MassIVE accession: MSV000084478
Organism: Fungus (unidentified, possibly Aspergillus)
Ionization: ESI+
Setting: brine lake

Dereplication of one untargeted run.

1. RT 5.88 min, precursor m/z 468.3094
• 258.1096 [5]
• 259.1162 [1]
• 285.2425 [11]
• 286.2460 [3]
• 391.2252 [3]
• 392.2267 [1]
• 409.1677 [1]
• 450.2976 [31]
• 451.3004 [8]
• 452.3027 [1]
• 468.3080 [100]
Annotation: Composition C22H47NO7P+; not identified further.

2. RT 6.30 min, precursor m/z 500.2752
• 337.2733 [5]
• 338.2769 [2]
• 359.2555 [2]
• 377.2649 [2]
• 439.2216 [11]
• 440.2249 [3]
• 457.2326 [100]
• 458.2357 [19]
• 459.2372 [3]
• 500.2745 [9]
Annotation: [M+Na]+ of LPE 18:2, C23H44NO7P.

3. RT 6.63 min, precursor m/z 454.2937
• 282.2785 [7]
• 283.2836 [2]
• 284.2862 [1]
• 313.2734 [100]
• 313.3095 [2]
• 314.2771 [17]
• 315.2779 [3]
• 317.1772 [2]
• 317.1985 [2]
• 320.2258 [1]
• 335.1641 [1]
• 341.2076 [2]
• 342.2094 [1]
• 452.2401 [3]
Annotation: Composition C21H45NO7P+; not identified further.

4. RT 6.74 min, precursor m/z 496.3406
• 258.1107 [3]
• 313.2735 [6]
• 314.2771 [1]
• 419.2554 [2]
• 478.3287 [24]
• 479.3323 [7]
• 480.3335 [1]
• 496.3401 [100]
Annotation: Composition C24H51NO7P+; not identified further.

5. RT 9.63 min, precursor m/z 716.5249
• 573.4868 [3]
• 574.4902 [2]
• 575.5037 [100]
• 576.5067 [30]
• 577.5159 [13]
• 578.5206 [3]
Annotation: Composition C39H75NO8P+; not identified further. Likely class: Glycerophospholipids.

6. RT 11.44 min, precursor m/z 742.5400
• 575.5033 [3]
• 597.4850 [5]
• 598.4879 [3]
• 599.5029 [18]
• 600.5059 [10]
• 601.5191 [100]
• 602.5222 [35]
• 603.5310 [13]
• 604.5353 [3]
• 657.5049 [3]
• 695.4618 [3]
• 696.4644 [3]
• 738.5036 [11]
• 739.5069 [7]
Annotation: Composition C41H77NO8P+; not identified further.
